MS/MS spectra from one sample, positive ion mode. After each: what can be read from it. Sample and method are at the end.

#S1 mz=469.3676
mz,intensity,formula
81.070,12,C6H9+
93.070,13,C7H9+
95.086,15,C7H11+
107.086,14,C8H11+
109.101,13,C8H13+
121.101,14,C9H13+
133.101,12,C10H13+
177.127,14,C12H17O+
315.231,15,C21H31O2+ (loss of C10H18O)
469.370,100,precursor
ID: C31H49O3+; most likely C31H48O3 as [M+H]+. No structure assigned. Likely class: Prenol lipids. (p = 0.81). Retention time: 7.8 min.

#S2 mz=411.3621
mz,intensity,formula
69.070,49,C5H9+
81.070,44,C6H9+
93.070,44,C7H9+
95.086,100,C7H11+
107.086,68,C8H11+
109.101,40,C8H13+
119.086,36,C9H11+
121.101,52,C9H13+
163.148,64,C12H19+
411.365,79,precursor
ID: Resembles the [M+H-H2O]+ spectrum of Katonic acid methyl ester (COC(=O)C1(C)CCC2(C)CCC3(C)C(=CCC4C5(C)CCC(O)C(C)(C)C5CCC43C)C2C1, m/z 453.3727); the precursor differs by -C2H2O. That gives C29H47O+. Retention time: 7.8 min.

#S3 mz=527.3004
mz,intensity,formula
57.071,2,
83.050,14,C5H7O+
107.049,5,C7H7O+
147.080,23,C10H11O+
149.059,9,C9H9O2+
163.112,100,C11H15O+
205.122,3,
365.196,3,
471.238,2,
527.300,50,precursor
ID: The ion is C31H43O7+. This ion alone may not settle the call. (p = 0.96). Retention time: 8.0 min.

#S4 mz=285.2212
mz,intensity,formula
55.055,4,C4H7+
69.070,8,C5H9+
123.117,15,C9H15+ (loss of C11H14O)
147.080,16,C10H11O+ (loss of C10H18)
155.085,13,C12H11+ (loss of C8H18O)
169.101,8,C13H13+ (loss of C7H16O)
189.127,7,C13H17O+ (loss of C7H12)
197.132,17,C15H17+ (loss of C5H12O)
243.173,8,C17H23O+ (loss of C3H6)
285.221,100,precursor
ID: C20H29O+; most likely C20H28O as [M+H]+. No structure assigned. Likely class: Prenol lipids. (p = 0.79). Retention time: 7.9 min.
Structure candidates for C20H28O [M+H]+, most likely first: 7-Dehydroabietanone, CC(C)c1ccc2c(c1)C(=O)CC1C(C)(C)CCCC21C, p=0.49 | other, p=0.51

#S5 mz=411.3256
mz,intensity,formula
69.070,100,C5H9+
81.070,27,C6H9+
83.086,29,C6H11+
93.070,21,C7H9+
95.086,25,C7H11+
105.070,19,C8H9+
107.086,24,C8H11+
119.085,23,C9H11+
393.314,29,C28H41O+ (loss of H2O)
411.325,73,precursor
ID: The ion is C28H43O2+. Likely class: Steroids and steroid derivatives. (p = 1.00). Retention time: 8.1 min.

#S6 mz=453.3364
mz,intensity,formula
69.070,31,C5H9+
81.070,61,C6H9+
95.086,88,C7H11+
105.070,59,C8H9+
107.086,66,C8H11+
119.086,88,C9H11+
121.101,64,C9H13+
133.101,100,C10H13+
145.101,32,C11H13+
159.117,32,C12H15+
ID: The ion is C30H45O3+. (p = 1.00). Retention time: 8.0 min.

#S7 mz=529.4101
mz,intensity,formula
57.071,63,C4H9+
67.055,78,C5H7+
69.070,74,C5H9+
81.070,100,C6H9+
83.086,65,C6H11+
95.086,86,C7H11+
399.347,78,C24H47O4+ (loss of C6H10O3)
437.360,64,
455.372,73,C27H51O5+ (loss of C3H6O2)
529.409,92,precursor
ID: Tentative composition C30H57O7+. (p = 0.65). Retention time: 7.8 min.

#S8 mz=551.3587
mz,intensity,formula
89.039,5,C7H5+
117.034,20,C8H5O+
145.028,47,C9H5O2+
149.060,8,C9H9O2+
177.054,100,C10H9O3+
186.055,6,
533.346,4,
ID: C31H51O8+; most likely C31H50O8 as [M+H]+. No structure assigned. (p = 0.98). Retention time: 7.8 min.

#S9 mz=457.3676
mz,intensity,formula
81.070,39,C6H9+
95.086,73,C7H11+
107.086,49,C8H11+
119.086,29,C9H11+
121.101,35,C9H13+
163.148,31,C12H19+
189.163,25,C14H21+
191.179,27,C14H23+
203.179,35,C15H23+
411.362,100,C29H47O+ (loss of CH2O2)
ID: C30H49O3+; most likely C30H48O3 as [M+H]+. No structure assigned. (p = 0.96). Retention time: 7.7 min.
Structure candidates for C30H48O3 [M+H]+, most likely first: Oleanolic acid, CC1(C)CCC2(C(=O)O)CCC3(C)C(=CCC4C5(C)CCC(O)C(C)(C)C5CCC43C)C2C1, p=0.30 | Ursolic acid, CC1CCC2(C(=O)O)CCC3(C)C(=CCC4C5(C)CCC(O)C(C)(C)C5CCC43C)C2C1C, p=0.15 | CC(C)=C1CCC2(C(=O)O)CCC3(C)C(CCC4C5(C)CCC(O)C(C)(C)C5CCC43C)C12, p=0.08 | 28-oxoallobetulin, CC1(C)CCC23CCC4(C)C(CCC5C6(C)CCC(O)C(C)(C)C6CCC54C)C2C1OC3=O, p=0.04 | Maprounic acid, CC1(C)CCC2(C(=O)O)CC=C3C(C)(CCC4C3(C)CCC3C(C)(C)C(O)CCC43C)C2C1, p=0.03 | other, p=0.40

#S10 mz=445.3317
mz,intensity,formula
57.071,19,
69.070,100,C5H9+
81.070,33,C6H9+
83.086,31,C6H11+
93.070,21,C7H9+
95.086,27,C7H11+
105.070,19,C8H9+
107.086,23,C8H11+
427.319,89,C28H43O3+ (loss of H2O)
445.331,40,precursor
ID: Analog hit: Deoxycholic acid | CC(CCC(=O)O)C1CCC2C3CCC4CC(O)CCC4(C)C3CC(O)C12C | [M+H-H2O]+ | delta +70.0419 | +C4H6O. Ion formula C28H45O4+. The scaffold is a hypothesis. Retention time: 8.0 min.

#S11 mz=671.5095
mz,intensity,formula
55.055,67,C4H7+
67.055,62,C5H7+
69.070,91,C5H9+
81.070,84,C6H9+
83.086,73,C6H11+
95.086,71,C7H11+
287.221,100,C16H31O4+
325.237,85,C19H33O4+
329.268,49,C19H37O4+
343.247,44,C19H35O5+
ID: Tentative composition C38H71O9+. (p = 0.77). Retention time: 8.0 min.

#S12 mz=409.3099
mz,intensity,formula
67.055,15,C5H7+
69.071,68,C5H9+
81.070,17,C6H9+
83.086,20,C6H11+
95.086,24,C7H11+
105.070,15,C8H9+
173.096,19,C12H13O+
187.112,24,C13H15O+
391.297,24,
409.309,100,precursor
ID: The ion is C28H41O2+. Likely class: Steroids and steroid derivatives. (p = 1.00). Retention time: 7.9 min.

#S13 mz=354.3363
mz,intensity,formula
55.055,73,C4H7+
57.071,47,C4H9+
67.055,50,C5H7+
69.070,100,C5H9+
71.086,45,C5H11+
81.070,76,C6H9+
83.086,82,C6H11+
95.086,82,C7H11+
97.101,90,C7H13+
109.101,45,C8H13+
ID: The ion is C22H44NO2+. (p = 1.00). Retention time: 8.0 min.

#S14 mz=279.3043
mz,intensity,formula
55.055,58,C4H7+
57.071,46,C4H9+
69.070,100,C5H9+
69.981,31,
71.086,26,C5H11+
80.948,16,
83.086,72,C6H11+ (loss of C14H28)
97.101,70,C7H13+ (loss of C13H26)
111.117,37,C8H15+ (loss of C12H24)
149.023,73,
ID: The ion is C20H39+. (p = 1.00). Retention time: 7.9 min.
Structure candidates for C20H40O [M+H-H2O]+, most likely first: phytol, CC(=CCO)CCCC(C)CCCC(C)CCCC(C)C, p=0.38 | Isophytol, C=CC(C)(O)CCCC(C)CCCC(C)CCCC(C)C, p=0.06 | 1-methylcyclononadecan-1-ol, CC1(O)CCCCCCCCCCCCCCCCCC1, p=0.04 | 2-methylnonadec-10-en-2-ol, CCCCCCCCC=CCCCCCCCC(C)(C)O, p=0.04 | other, p=0.48

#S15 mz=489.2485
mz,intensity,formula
71.050,8,C4H7O+
83.050,21,C5H7O+
107.049,100,C7H7O+
147.080,8,C10H11O+
149.060,11,C9H9O2+
163.112,38,C11H15O+
267.122,72,C14H19O5+
323.185,13,C18H27O5+ (loss of C9H10O3)
415.174,17,C23H27O7+ (loss of C4H10O)
471.235,13,
ID: The ion is C27H37O8+. (p = 0.97). Retention time: 8.1 min.

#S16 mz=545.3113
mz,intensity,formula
83.050,22,C5H7O+
107.049,74,C7H7O+
147.080,14,C10H11O+
149.060,21,C9H9O2+
163.111,100,C11H15O+
267.122,63,C14H19O5+
323.184,50,C18H27O5+
415.174,20,C23H27O7+ (loss of C8H18O)
471.237,15,C27H35O7+ (loss of C4H10O)
527.299,13,C31H43O7+ (loss of H2O)
ID: The ion is C31H45O8+. Likely class: Benzene and substituted derivatives. (p = 1.00). Retention time: 8.0 min.

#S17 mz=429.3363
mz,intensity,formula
57.071,21,C4H9+
69.070,100,C5H9+
83.086,28,C6H11+
93.070,14,C7H9+
95.086,17,C7H11+
105.070,15,C8H9+
107.086,20,C8H11+
145.101,13,C11H13+
393.315,26,C28H41O+ (loss of 2 H2O)
411.325,27,C28H43O2+ (loss of H2O)
ID: [M+H]+ of Ergosterol peroxide (C28H44O3); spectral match. CC(C)C(C)C=CC(C)C1CCC2C1(C)CCC1C23C=CC2(CC(O)CCC12C)OO3. Class: Lipids and lipid-like molecules > Steroids and steroid derivatives. Retention time: 8.0 min.

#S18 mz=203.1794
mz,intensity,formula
81.071,13,C6H9+ (loss of C9H14)
95.086,29,C7H11+ (loss of C8H12)
105.070,26,C8H9+ (loss of C7H14)
107.086,16,C8H11+ (loss of C7H12)
109.101,22,C8H13+ (loss of C7H10)
119.086,52,C9H11+ (loss of C6H12)
133.101,44,C10H13+ (loss of C5H10)
147.117,41,C11H15+ (loss of C4H8)
161.132,18,C12H17+ (loss of C3H6)
203.179,100,precursor
ID: The ion is C15H23+. (p = 1.00). Retention time: 7.8 min.

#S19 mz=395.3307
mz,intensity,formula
57.071,16,C4H9+
69.070,100,C5H9+
69.953,21,
81.070,21,C6H9+
83.086,27,C6H11+
95.086,13,C7H11+
145.101,11,C11H13+
211.147,11,
251.179,14,C19H23+ (loss of C9H20O)
377.319,13,C28H41+ (loss of H2O)
ID: C28H43O+; most likely C28H42O as [M+H]+. No structure assigned. Likely class: Steroids and steroid derivatives. (p = 0.74). Retention time: 7.7 min.
Structure candidates, most likely first: CC(C)C(C)C=CC(C)C1CC=C2C3=C(CCC21C)C1(C)CCC(O)CC1=CC3 as [M+H]+, p=0.34 | Cerevisterol, CC(C)C(C)C=CC(C)C1CCC2C3=CC(O)C4(O)CC(O)CCC4(C)C3CCC21C as [M+H-2H2O]+, p=0.14 | other, p=0.52

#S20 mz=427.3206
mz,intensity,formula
57.071,18,C4H9+
69.070,100,C5H9+
81.070,32,C6H9+
83.086,28,C6H11+
95.086,21,C7H11+
107.086,15,C8H11+
205.122,16,
313.251,24,
409.308,28,
427.320,52,precursor
ID: Level 3: related to the [M+H]+ ion of Ergosterol peroxide, CC(C)C(C)C=CC(C)C1CCC2C1(C)CCC1C23C=CC2(CC(O)CCC12C)OO3, with -H2 (-2.0157 Da). That gives C28H42O3 ([M+H]+). Treat the relationship as a lead only. Retention time: 7.8 min.

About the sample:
Mass spectrometer: Q Exactive Plus
Preparation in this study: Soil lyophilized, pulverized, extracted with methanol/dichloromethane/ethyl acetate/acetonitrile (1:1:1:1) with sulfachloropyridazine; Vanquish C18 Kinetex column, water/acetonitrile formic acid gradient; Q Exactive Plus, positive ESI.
State: CA
Method: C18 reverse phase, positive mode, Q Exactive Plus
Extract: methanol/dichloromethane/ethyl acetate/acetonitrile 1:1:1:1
Setting: city: Ladera Ranch
Material: backyard soil
Study: Universtiy of Oklahoma USA soils 2019
Repository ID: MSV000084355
